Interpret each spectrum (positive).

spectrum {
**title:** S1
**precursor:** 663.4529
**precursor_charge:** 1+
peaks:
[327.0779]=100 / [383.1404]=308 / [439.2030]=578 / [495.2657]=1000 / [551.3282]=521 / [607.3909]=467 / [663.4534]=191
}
Level 2: Tris(2,4-di-tert-butylphenyl)phosphate | C42H63O4P | [M+H]+ | CC(C)(C)c1ccc(OP(=O)(Oc2ccc(C(C)(C)C)cc2C(C)(C)C)Oc2ccc(C(C)(C)C)cc2C(C)(C)C)c(C(C)(C)C)c1.
Peaks:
- 663.4534 = C42H64O4P+ precursor
- 607.3909 = C38H56O4P+
- 551.3282 = C34H48O4P+
- 495.2657 = C30H40O4P+
- 439.2030 = C26H32O4P+
- 383.1404 = C22H24O4P+

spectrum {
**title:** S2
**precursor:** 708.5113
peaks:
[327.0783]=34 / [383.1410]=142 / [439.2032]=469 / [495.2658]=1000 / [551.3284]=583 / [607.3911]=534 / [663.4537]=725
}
No confident match or formula.

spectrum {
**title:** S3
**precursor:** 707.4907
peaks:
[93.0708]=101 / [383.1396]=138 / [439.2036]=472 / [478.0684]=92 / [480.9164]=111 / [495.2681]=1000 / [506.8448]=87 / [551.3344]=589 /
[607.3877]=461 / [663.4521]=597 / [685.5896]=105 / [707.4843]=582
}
Unassigned.

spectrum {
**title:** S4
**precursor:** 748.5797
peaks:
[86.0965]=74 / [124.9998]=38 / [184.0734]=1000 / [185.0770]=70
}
No annotation.

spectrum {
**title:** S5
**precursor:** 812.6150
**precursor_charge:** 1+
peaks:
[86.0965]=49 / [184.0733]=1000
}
[M+H]+ of PC 38:3, C46H86NO8P.
Peaks:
- 184.0733 = C5H15NO4P+
- 86.0965 = C5H12N+

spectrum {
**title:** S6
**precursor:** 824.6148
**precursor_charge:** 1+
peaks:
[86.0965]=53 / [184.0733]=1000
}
C47H87NO8P+; most likely C47H86NO8P as [M+H]+. No structure assigned. Class: Glycerophospholipids.
Peaks:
- 184.0733 = C5H15NO4P+
- 86.0965 = C5H12N+

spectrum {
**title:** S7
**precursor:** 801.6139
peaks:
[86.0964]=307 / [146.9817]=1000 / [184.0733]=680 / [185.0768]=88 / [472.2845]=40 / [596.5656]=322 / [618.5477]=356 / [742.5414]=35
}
No annotation.

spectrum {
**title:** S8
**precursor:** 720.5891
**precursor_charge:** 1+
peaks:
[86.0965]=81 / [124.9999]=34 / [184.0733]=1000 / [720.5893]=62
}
Level 3: PC O-32:0 | C40H82NO7P | [M+H]+.
Peaks:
- 720.5893 = C40H83NO7P+ precursor
- 184.0733 = C5H15NO4P+
- 86.0965 = C5H12N+

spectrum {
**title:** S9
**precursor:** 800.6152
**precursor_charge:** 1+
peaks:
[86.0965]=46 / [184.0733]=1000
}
C45H87NO8P+; most likely C45H86NO8P as [M+H]+. No structure assigned. Class: Glycerophospholipids.
Peaks:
- 184.0733 = C5H15NO4P+
- 86.0965 = C5H12N+

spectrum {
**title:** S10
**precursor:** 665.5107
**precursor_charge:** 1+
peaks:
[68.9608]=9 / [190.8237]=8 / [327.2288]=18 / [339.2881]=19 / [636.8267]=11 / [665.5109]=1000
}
Best ion formula, uncertain: C41H70NaO5+.
Peaks:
- 665.5109 = C41H70NaO5+ precursor
- 339.2881 = C19H40NaO3+
- 327.2288 = C20H32NaO2+

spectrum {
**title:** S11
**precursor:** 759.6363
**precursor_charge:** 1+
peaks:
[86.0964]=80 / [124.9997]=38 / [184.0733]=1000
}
Level 3: SM 38:1;O2 | C43H87N2O6P | [M+H]+.
Peaks:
- 184.0733 = C5H15NO4P+
- 86.0964 = C5H12N+

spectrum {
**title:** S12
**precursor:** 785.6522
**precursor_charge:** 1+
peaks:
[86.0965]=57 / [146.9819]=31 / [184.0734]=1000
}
[M+H]+ of SM 40:2;O2, C45H89N2O6P.
Peaks:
- 184.0734 = C5H15NO4P+
- 86.0965 = C5H12N+
